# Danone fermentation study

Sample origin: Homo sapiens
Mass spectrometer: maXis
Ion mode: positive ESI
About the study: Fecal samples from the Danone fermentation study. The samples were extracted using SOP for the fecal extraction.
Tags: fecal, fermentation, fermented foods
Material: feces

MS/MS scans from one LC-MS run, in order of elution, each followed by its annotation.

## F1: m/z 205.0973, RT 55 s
188.0702, 100 [C11H10NO2+]
146.0589, 34 [C9H8NO+]
105.0339, 20 [C7H5O+]
159.0936, 16
118.0634, 15
190.1366, 11
160.0882, 10
125.1047, 10
194.0240, 9
197.0105, 8
171.0615, 8
199.0598, 8
170.0622, 7
187.0950, 7
95.0499, 7 [C6H7O+]
126.0287, 7
136.9532, 7
159.0746, 6
144.0787, 6
123.1176, 6
132.0767, 6
165.0510, 6
114.0350, 5
160.9900, 5
118.9753, 5
161.0979, 5
195.0249, 5
ID: Ion C11H13N2O2+, likely [M+H]+ of C11H12N2O2; structure open.
Chance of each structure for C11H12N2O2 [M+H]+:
  Tryptophan, NC(Cc1c[nH]c2ccccc12)C(=O)O: 0.26
  2-(1H-indol-3-ylmethylamino)acetic acid, O=C(O)CNCc1c[nH]c2ccccc12: 0.04
  something else: 0.70

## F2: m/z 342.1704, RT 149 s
163.0749, 100 [C10H11O2+]
265.0878, 31
105.0334, 23 [C7H5O+]
297.1100, 19 [C18H17O4+]
342.1658, 18 [C20H24NO4+ (precursor)]
164.0797, 15
205.0655, 12
237.0918, 11 [C16H13O2+]
298.1191, 8
340.1095, 7
239.0721, 7
96.0432, 6 [C5H6NO+]
231.0503, 5
214.1183, 5
279.1120, 5
266.0825, 4
149.0579, 4
251.0746, 4
237.1573, 4
294.0847, 4
113.0205, 4
128.0487, 4
147.0768, 4
335.1571, 4
340.1590, 4
195.0253, 4
201.0508, 4
253.1501, 4
ID: Ion formula C20H24NO4+; adduct and structure open.

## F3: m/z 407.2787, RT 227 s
353.2491, 100 [C24H33O2+]
371.2554, 73 [C24H35O3+]
354.2540, 23
405.2019, 17
389.2619, 15
371.1855, 15
307.2436, 14
285.0621, 13
335.2372, 13 [C24H31O+]
387.2495, 12
157.1055, 12
197.1351, 12
407.2729, 11
149.0951, 10 [C10H13O+]
405.2645, 10
145.0984, 10
105.0333, 10 [C7H5O+]
159.1146, 10
143.0852, 10 [C11H11+]
209.1284, 10
133.0983, 9
372.2647, 9
388.2693, 9
243.1365, 8
231.1745, 8 [C16H23O+]
325.2213, 8
135.1170, 8 [C10H15+]
223.1534, 8 [C10H23O5+]
ID: Ion formula C24H39O5+; adduct and structure open.

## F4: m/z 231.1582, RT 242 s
185.1525, 100 [C11H21O2+]
167.1434, 69 [C11H19O+]
149.1327, 32 [C11H17+]
231.1579, 19 [C12H23O4+ (precursor)]
83.0847, 14 [C6H11+]
125.0975, 11
107.0841, 10
168.1499, 10
186.1602, 10
81.0705, 8 [C6H9+]
111.0816, 6
167.1116, 6
95.0845, 6 [C7H11+]
213.1449, 6
114.0625, 4
129.0964, 4
203.1661, 4
97.0600, 4
99.0766, 4
116.0785, 4
161.0623, 4
167.0947, 4
101.0992, 4
225.0649, 4
212.0969, 4
228.9146, 4
121.0993, 3
168.1165, 3
ID: Ion C12H23O4+, likely [M+H]+ of C12H22O4; structure open.

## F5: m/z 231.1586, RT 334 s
101.0238, 100 [C4H5O3+]
157.0861, 24 [C8H13O3+]
175.0943, 12
196.0698, 9
133.0667, 7
174.8994, 7
211.0071, 6
147.0621, 6
158.0108, 5
197.9206, 5
85.0999, 5 [C6H13+]
167.9552, 5
216.0239, 5
172.0846, 5
105.0340, 4 [C7H5O+]
135.0440, 4
181.0719, 4
193.0076, 4
215.0196, 4
98.9777, 3
209.0364, 3
211.0796, 3
140.0012, 3
189.1115, 3
134.9958, 3
225.0939, 3
ID: Ion C12H23O4+, likely [M+H]+ of C12H22O4; structure open.
Chance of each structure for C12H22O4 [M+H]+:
  Dibutyl succinate, CCCCOC(=O)CCC(=O)OCCCC: 0.47
  something else: 0.53

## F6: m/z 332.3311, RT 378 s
332.3301, 100 [C23H42N+ (precursor)]
240.2678, 27 [C16H34N+]
91.0538, 19 [C7H7+]
149.0576, 7
241.2706, 4
150.0624, 2
330.1399, 1
330.0297, 1
105.0358, 1
139.1157, 1
85.1021, 1
257.2397, 1
92.0636, 1
128.0588, 1
194.1120, 1
183.2140, 1
233.1814, 1
289.9750, 1
ID: Ion formula C23H42N+; adduct and structure open.

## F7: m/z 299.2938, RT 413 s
95.0852, 100 [C7H11+]
81.0706, 92 [C6H9+]
97.1011, 81 [C7H13+]
109.1001, 51 [C8H13+]
137.1328, 38 [C10H17+]
83.0845, 38 [C6H11+]
263.2731, 32 [C19H35+]
123.1164, 31 [C9H15+]
110.1038, 29
111.1151, 28
281.2874, 26
85.0994, 23
151.1462, 13
139.1482, 12 [C10H19+]
264.2812, 11
281.2455, 11
165.1597, 10
125.1283, 10
235.2383, 9
247.0972, 8
84.0915, 7
152.1487, 7
153.1586, 7
123.0692, 6
227.2357, 6 [C15H31O+]
167.1765, 6
179.1740, 6
255.2119, 6
ID: Ion formula C19H39O2+; adduct and structure open.

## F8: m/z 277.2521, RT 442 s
277.2513, 100 [C19H33O+ (precursor)]
95.0484, 39 [C6H7O+]
207.1724, 8
91.0540, 7 [C7H7+]
141.0880, 6
93.0698, 6 [C7H9+]
137.1330, 6 [C10H17+]
174.9979, 6
259.2383, 6
149.0201, 5
81.0704, 5 [C6H9+]
133.1016, 5 [C10H13+]
95.0835, 5
221.1166, 5
96.0511, 4
ID: Ion formula C19H33O+; adduct and structure open.

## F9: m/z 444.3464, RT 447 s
162.0907, 100 [C10H12NO+]
444.3476, 39 [C28H46NO3+ (precursor)]
427.3555, 26
163.0946, 11
180.1016, 8 [C10H14NO2+]
428.3566, 8
109.0992, 5
117.0692, 4 [C9H9+]
442.3801, 4
409.3545, 4
121.0993, 4
215.1779, 4
287.2008, 4
424.3687, 4
123.1191, 3
425.3387, 3
147.1177, 3
155.0600, 3
201.1646, 2
145.0642, 2
151.1132, 2
117.0526, 2
425.3838, 2
115.0537, 2
203.1747, 2
429.3350, 2
441.3674, 2
165.0625, 2
ID: Ion formula C28H46NO3+; adduct and structure open.

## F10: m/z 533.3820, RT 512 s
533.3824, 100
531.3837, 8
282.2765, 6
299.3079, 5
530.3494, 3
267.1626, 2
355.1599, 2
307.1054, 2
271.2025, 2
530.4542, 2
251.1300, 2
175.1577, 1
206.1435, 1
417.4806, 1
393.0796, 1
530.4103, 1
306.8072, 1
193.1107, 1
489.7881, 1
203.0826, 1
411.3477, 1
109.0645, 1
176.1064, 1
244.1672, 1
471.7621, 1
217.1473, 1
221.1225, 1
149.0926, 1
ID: Not annotated.

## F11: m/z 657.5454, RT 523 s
357.2786, 100 [C24H37O2+]
283.2624, 31 [C18H35O2+]
358.2805, 24
243.2102, 6 [C18H27+]
215.1815, 5
284.2622, 4
247.1697, 4
339.2711, 4
359.2845, 3
119.0842, 3
249.1853, 3
147.1117, 3
177.1283, 3
107.0850, 3
161.1298, 3
87.0421, 2
189.1622, 2
195.1367, 2
195.1766, 2
175.1347, 2
201.1607, 2
202.1677, 2
ID: Ion C42H73O5+, likely [M+H]+ of C42H72O5; structure open. Likely class: Steroids and steroid derivatives.
Chance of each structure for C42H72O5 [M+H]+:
  CCCCCCCCC=CCCCCCCCC(=O)OC1CCC2(C)C(CCC3C2CC(O)C2(C)C(C(C)CCC(=O)O)CCC32)C1: 0.30
  CCCCCCCCC=CCCCCCCCC(=O)OC1CCC2(C)C(C1)CC(O)C1C2CCC2(C)C(C(C)CCC(=O)O)CCC12 (in silico): 0.07
  something else: 0.63

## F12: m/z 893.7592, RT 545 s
429.3743, 100 [C29H49O2+]
430.3770, 31
165.0901, 18 [C10H13O2+]
431.3769, 6
205.1214, 5 [C13H17O2+]
177.0914, 4 [C11H13O2+]
815.0413, 4
175.1096, 3
163.1110, 3
166.0942, 3
191.1071, 3
307.2662, 3
219.1411, 2
891.5507, 2
233.1561, 2
ID: Ion formula C58H101O6+; adduct and structure open.

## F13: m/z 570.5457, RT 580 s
570.5453, 100 [C35H72NO4+ (precursor)]
552.5357, 42 [C35H70NO3+]
284.2939, 30 [C18H38NO+]
534.5245, 23 [C35H68NO2+]
553.5408, 22
266.2838, 14 [C18H36N+]
268.2621, 8 [C17H34NO+]
535.5276, 7
429.3708, 6
261.1477, 6
285.3018, 6
254.2837, 6 [C17H36N+]
298.3079, 5 [C19H40NO+]
554.5405, 4
326.3030, 4 [C20H40NO2+]
267.2871, 4
568.5284, 4
303.3086, 4
312.2909, 3 [C19H38NO2+]
233.2366, 3
237.2213, 3 [C16H29O+]
427.2661, 3
123.1194, 3
83.0851, 3 [C6H11+]
337.0990, 3
99.0766, 3
265.2619, 3
311.3031, 3
ID: Lipid Cer 35:0;O3 (C35H71NO4, [M+H]+); chains and positions are not fixed.
